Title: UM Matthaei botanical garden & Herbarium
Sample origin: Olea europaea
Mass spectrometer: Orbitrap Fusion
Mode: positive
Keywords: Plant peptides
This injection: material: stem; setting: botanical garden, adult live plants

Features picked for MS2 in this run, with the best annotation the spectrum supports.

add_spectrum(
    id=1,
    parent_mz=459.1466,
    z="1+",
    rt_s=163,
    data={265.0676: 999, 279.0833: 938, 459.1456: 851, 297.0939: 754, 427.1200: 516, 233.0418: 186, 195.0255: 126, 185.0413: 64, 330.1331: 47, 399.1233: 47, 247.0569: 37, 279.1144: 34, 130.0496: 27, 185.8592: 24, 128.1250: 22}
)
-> Likely formula C18H28O12 ([M+Na]+, ion C18H28NaO12+). Likely class: Prenol lipids. Estimated probability 0.99.
Peak assignments: m/z 185.0413 C6H10NaO5+ | m/z 195.0255 C7H8NaO5+ | m/z 233.0418 C10H10NaO5+ | m/z 265.0676 C11H14NaO6+ | m/z 279.0833 C12H16NaO6+ | m/z 297.0939 C12H18NaO7+ | m/z 427.1200 C17H24NaO11+ (CH4O lost) | m/z 459.1456 C18H28NaO12+ (precursor)

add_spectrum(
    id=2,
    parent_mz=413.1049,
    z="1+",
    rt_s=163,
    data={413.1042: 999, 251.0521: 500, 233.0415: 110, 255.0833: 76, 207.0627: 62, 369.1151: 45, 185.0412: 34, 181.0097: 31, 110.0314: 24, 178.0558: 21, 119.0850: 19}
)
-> Putatively Secologanoside 7-methyl ester (C16H22O11, [M+Na]+): C=CC1C(OC2OC(CO)C(O)C(O)C2O)OC=C(C(=O)O)C1CC(=O)O Isomers are not excluded. Compound class: Lipids and lipid-like molecules / Prenol lipids.
Peak assignments: m/z 181.0097 C6H6NaO5+ | m/z 185.0412 C6H10NaO5+ | m/z 207.0627 C9H12NaO4+ | m/z 233.0415 C10H10NaO5+ | m/z 251.0521 C10H12NaO6+ | m/z 255.0833 C10H16NaO6+ | m/z 369.1151 C15H22NaO9+ (CO2 lost) | m/z 413.1042 C16H22NaO11+ (precursor)

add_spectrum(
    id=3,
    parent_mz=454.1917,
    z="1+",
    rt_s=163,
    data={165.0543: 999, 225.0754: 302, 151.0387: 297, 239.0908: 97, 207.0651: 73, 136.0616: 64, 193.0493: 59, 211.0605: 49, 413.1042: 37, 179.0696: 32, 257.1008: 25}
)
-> Likely formula C18H28O12 ([M+NH4]+, ion C18H32NO12+). Likely class: Prenol lipids. Estimated probability 0.99.
Candidates for C18H28O12 [M+NH4]+, with the chance of each: 0.15 Alpigenoside, COC(=O)CC1C(C(=O)OC)=COC(OC2OC(CO)C(O)C(O)C2O)C1C(C)O | 0.07 COC1OC(OC2OC(CO)C(O)C(O)C2O)C2C(=C1OC(C)=O)CC(O)C2(C)O | 0.78 none of these
Peak assignments: m/z 151.0387 C8H7O3+ | m/z 165.0543 C9H9O3+ | m/z 193.0493 C10H9O4+ | m/z 207.0651 C11H11O4+ | m/z 211.0605 C10H11O5+ | m/z 225.0754 C11H13O5+ | m/z 239.0908 C12H15O5+

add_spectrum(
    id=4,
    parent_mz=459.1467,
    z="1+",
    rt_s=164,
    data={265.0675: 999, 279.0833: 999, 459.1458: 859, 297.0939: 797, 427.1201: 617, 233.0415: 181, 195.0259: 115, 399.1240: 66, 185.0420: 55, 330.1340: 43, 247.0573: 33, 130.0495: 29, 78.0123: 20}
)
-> Likely formula C18H28O12 ([M+Na]+, ion C18H28NaO12+). Likely class: Prenol lipids. Estimated probability 0.99.
Peak assignments: m/z 185.0420 C6H10NaO5+ | m/z 195.0259 C7H8NaO5+ | m/z 233.0415 C10H10NaO5+ | m/z 265.0675 C11H14NaO6+ | m/z 279.0833 C12H16NaO6+ | m/z 297.0939 C12H18NaO7+ | m/z 399.1240 C16H24NaO10+ (C2H4O2 lost) | m/z 427.1201 C17H24NaO11+ (CH4O lost) | m/z 459.1458 C18H28NaO12+ (precursor)

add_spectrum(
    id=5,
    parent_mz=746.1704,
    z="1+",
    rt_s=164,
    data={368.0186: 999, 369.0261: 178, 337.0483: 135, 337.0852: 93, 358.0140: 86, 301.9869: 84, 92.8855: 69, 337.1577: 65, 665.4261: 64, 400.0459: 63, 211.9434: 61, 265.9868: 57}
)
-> Unknown.

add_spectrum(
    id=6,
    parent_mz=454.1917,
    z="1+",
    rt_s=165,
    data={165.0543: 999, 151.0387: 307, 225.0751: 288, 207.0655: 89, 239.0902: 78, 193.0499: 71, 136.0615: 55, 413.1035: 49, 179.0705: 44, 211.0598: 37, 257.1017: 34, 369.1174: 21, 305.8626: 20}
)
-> Likely formula C18H28O12 ([M+NH4]+, ion C18H32NO12+). Likely class: Prenol lipids. Estimated probability 0.99.
Candidates for C18H28O12 [M+NH4]+, with the chance of each: 0.15 Alpigenoside, COC(=O)CC1C(C(=O)OC)=COC(OC2OC(CO)C(O)C(O)C2O)C1C(C)O | 0.07 COC1OC(OC2OC(CO)C(O)C(O)C2O)C2C(=C1OC(C)=O)CC(O)C2(C)O | 0.78 none of these
Peak assignments: m/z 151.0387 C8H7O3+ | m/z 165.0543 C9H9O3+ | m/z 179.0705 C10H11O3+ | m/z 193.0499 C10H9O4+ | m/z 207.0655 C11H11O4+ | m/z 225.0751 C11H13O5+ | m/z 239.0902 C12H15O5+

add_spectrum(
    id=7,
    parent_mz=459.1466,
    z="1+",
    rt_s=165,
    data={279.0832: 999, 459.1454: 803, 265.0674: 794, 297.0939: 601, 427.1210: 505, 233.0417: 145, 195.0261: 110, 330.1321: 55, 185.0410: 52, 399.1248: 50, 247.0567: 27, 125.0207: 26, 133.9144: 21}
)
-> Likely formula C18H28O12 ([M+Na]+, ion C18H28NaO12+). Likely class: Prenol lipids. Estimated probability 0.99.
Peak assignments: m/z 185.0410 C6H10NaO5+ | m/z 195.0261 C7H8NaO5+ | m/z 233.0417 C10H10NaO5+ | m/z 265.0674 C11H14NaO6+ | m/z 279.0832 C12H16NaO6+ | m/z 297.0939 C12H18NaO7+ | m/z 399.1248 C16H24NaO10+ (C2H4O2 lost) | m/z 427.1210 C17H24NaO11+ (CH4O lost) | m/z 459.1454 C18H28NaO12+ (precursor)

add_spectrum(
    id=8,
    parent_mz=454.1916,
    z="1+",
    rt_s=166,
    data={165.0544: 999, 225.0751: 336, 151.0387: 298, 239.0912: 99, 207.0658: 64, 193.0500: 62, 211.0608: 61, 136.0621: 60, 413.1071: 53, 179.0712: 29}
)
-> Likely formula C18H28O12 ([M+NH4]+, ion C18H32NO12+). Likely class: Prenol lipids. Estimated probability 0.99.
Candidates for C18H28O12 [M+NH4]+, with the chance of each: 0.15 Alpigenoside, COC(=O)CC1C(C(=O)OC)=COC(OC2OC(CO)C(O)C(O)C2O)C1C(C)O | 0.07 COC1OC(OC2OC(CO)C(O)C(O)C2O)C2C(=C1OC(C)=O)CC(O)C2(C)O | 0.78 none of these
Peak assignments: m/z 151.0387 C8H7O3+ | m/z 165.0544 C9H9O3+ | m/z 193.0500 C10H9O4+ | m/z 207.0658 C11H11O4+ | m/z 211.0608 C10H11O5+ | m/z 225.0751 C11H13O5+ | m/z 239.0912 C12H15O5+

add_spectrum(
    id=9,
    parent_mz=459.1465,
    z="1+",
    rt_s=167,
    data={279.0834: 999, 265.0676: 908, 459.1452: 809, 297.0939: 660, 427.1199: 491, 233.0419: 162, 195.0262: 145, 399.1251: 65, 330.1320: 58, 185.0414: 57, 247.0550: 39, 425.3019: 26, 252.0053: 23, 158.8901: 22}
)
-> Likely formula C18H28O12 ([M+Na]+, ion C18H28NaO12+). Likely class: Prenol lipids. Estimated probability 0.99.
Peak assignments: m/z 185.0414 C6H10NaO5+ | m/z 195.0262 C7H8NaO5+ | m/z 233.0419 C10H10NaO5+ | m/z 265.0676 C11H14NaO6+ | m/z 279.0834 C12H16NaO6+ | m/z 297.0939 C12H18NaO7+ | m/z 399.1251 C16H24NaO10+ (C2H4O2 lost) | m/z 427.1199 C17H24NaO11+ (CH4O lost) | m/z 459.1452 C18H28NaO12+ (precursor)

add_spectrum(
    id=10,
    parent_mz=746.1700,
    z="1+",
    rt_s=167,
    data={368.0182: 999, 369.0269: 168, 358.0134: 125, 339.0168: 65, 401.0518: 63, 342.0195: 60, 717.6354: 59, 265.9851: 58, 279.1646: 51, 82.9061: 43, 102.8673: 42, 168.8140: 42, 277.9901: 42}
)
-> Unknown.

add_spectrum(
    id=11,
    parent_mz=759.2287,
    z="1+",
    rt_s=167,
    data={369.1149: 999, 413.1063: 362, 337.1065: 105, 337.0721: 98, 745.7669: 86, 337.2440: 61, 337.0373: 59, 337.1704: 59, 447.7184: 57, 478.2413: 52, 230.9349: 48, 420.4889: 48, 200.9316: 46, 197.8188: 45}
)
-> Not annotated.

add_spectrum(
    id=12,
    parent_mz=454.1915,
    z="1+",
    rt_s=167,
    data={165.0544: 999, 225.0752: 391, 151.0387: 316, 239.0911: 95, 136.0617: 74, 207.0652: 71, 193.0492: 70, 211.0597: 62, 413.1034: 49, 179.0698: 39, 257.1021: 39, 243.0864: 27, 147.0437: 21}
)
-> Likely formula C18H28O12 ([M+NH4]+, ion C18H32NO12+). Estimated probability 0.99.
Candidates for C18H28O12 [M+NH4]+, with the chance of each: 0.15 Alpigenoside, COC(=O)CC1C(C(=O)OC)=COC(OC2OC(CO)C(O)C(O)C2O)C1C(C)O | 0.07 COC1OC(OC2OC(CO)C(O)C(O)C2O)C2C(=C1OC(C)=O)CC(O)C2(C)O | 0.78 none of these
Peak assignments: m/z 151.0387 C8H7O3+ | m/z 165.0544 C9H9O3+ | m/z 193.0492 C10H9O4+ | m/z 207.0652 C11H11O4+ | m/z 211.0597 C10H11O5+ | m/z 225.0752 C11H13O5+ | m/z 239.0911 C12H15O5+

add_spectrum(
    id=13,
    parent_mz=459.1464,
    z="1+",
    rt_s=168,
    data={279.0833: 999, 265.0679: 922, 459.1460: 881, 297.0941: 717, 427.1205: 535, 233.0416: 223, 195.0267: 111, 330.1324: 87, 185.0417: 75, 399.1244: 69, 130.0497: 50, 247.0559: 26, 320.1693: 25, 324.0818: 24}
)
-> Likely formula C18H28O12 ([M+Na]+, ion C18H28NaO12+). Likely class: Prenol lipids. Estimated probability 0.99.
Peak assignments: m/z 185.0417 C6H10NaO5+ | m/z 195.0267 C7H8NaO5+ | m/z 233.0416 C10H10NaO5+ | m/z 265.0679 C11H14NaO6+ | m/z 279.0833 C12H16NaO6+ | m/z 297.0941 C12H18NaO7+ | m/z 399.1244 C16H24NaO10+ (C2H4O2 lost) | m/z 427.1205 C17H24NaO11+ (CH4O lost) | m/z 459.1460 C18H28NaO12+ (precursor)

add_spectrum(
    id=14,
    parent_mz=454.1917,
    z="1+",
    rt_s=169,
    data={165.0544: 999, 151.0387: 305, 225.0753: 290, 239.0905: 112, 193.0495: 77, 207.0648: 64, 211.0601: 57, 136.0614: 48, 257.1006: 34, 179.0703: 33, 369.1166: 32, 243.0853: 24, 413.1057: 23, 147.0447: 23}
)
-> Likely formula C18H28O12 ([M+NH4]+, ion C18H32NO12+). Estimated probability 0.99.
Candidates for C18H28O12 [M+NH4]+, with the chance of each: 0.15 Alpigenoside, COC(=O)CC1C(C(=O)OC)=COC(OC2OC(CO)C(O)C(O)C2O)C1C(C)O | 0.07 COC1OC(OC2OC(CO)C(O)C(O)C2O)C2C(=C1OC(C)=O)CC(O)C2(C)O | 0.78 none of these
Peak assignments: m/z 151.0387 C8H7O3+ | m/z 165.0544 C9H9O3+ | m/z 193.0495 C10H9O4+ | m/z 207.0648 C11H11O4+ | m/z 211.0601 C10H11O5+ | m/z 225.0753 C11H13O5+ | m/z 239.0905 C12H15O5+

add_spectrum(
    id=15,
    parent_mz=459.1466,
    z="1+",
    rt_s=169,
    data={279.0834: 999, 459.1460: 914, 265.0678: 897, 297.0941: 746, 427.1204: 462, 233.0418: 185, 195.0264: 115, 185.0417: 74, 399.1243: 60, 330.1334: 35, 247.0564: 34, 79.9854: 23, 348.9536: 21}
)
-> Likely formula C18H28O12 ([M+Na]+, ion C18H28NaO12+). Likely class: Prenol lipids. Estimated probability 0.99.
Peak assignments: m/z 185.0417 C6H10NaO5+ | m/z 195.0264 C7H8NaO5+ | m/z 233.0418 C10H10NaO5+ | m/z 265.0678 C11H14NaO6+ | m/z 279.0834 C12H16NaO6+ | m/z 297.0941 C12H18NaO7+ | m/z 399.1243 C16H24NaO10+ (C2H4O2 lost) | m/z 427.1204 C17H24NaO11+ (CH4O lost) | m/z 459.1460 C18H28NaO12+ (precursor)

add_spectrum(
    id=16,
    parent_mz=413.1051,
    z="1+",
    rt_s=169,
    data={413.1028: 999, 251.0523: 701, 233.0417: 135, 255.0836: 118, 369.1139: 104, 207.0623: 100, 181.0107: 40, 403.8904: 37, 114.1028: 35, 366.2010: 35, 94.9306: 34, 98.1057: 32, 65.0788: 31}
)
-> Level 2: Secologanoside 7-methyl ester | C16H22O11 | [M+Na]+ | C=CC1C(OC2OC(CO)C(O)C(O)C2O)OC=C(C(=O)O)C1CC(=O)O Regioisomers cannot be ruled out by MS2. Possibly an in-source product of 11.
Peak assignments: m/z 181.0107 C6H6NaO5+ | m/z 207.0623 C9H12NaO4+ | m/z 233.0417 C10H10NaO5+ | m/z 251.0523 C10H12NaO6+ | m/z 255.0836 C10H16NaO6+ | m/z 369.1139 C15H22NaO9+ (CO2 lost) | m/z 413.1028 C16H22NaO11+ (precursor)

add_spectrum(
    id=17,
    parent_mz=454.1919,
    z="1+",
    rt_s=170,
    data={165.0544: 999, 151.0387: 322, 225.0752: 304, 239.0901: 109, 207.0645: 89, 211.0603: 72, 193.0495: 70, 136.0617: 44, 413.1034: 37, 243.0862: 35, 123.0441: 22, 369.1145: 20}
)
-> Likely formula C18H28O12 ([M+NH4]+, ion C18H32NO12+). Likely class: Prenol lipids. Estimated probability 0.99.
Candidates for C18H28O12 [M+NH4]+, with the chance of each: 0.15 Alpigenoside, COC(=O)CC1C(C(=O)OC)=COC(OC2OC(CO)C(O)C(O)C2O)C1C(C)O | 0.07 COC1OC(OC2OC(CO)C(O)C(O)C2O)C2C(=C1OC(C)=O)CC(O)C2(C)O | 0.78 none of these
Peak assignments: m/z 151.0387 C8H7O3+ | m/z 165.0544 C9H9O3+ | m/z 193.0495 C10H9O4+ | m/z 207.0645 C11H11O4+ | m/z 211.0603 C10H11O5+ | m/z 225.0752 C11H13O5+ | m/z 239.0901 C12H15O5+

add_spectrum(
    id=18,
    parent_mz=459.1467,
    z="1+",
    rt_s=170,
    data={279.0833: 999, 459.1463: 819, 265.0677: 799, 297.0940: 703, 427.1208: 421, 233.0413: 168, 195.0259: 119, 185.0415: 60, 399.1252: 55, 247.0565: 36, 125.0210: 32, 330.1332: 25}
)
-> Likely formula C18H28O12 ([M+Na]+, ion C18H28NaO12+). Likely class: Prenol lipids. Estimated probability 0.99.
Peak assignments: m/z 185.0415 C6H10NaO5+ | m/z 195.0259 C7H8NaO5+ | m/z 233.0413 C10H10NaO5+ | m/z 265.0677 C11H14NaO6+ | m/z 279.0833 C12H16NaO6+ | m/z 297.0940 C12H18NaO7+ | m/z 399.1252 C16H24NaO10+ (C2H4O2 lost) | m/z 427.1208 C17H24NaO11+ (CH4O lost) | m/z 459.1463 C18H28NaO12+ (precursor)
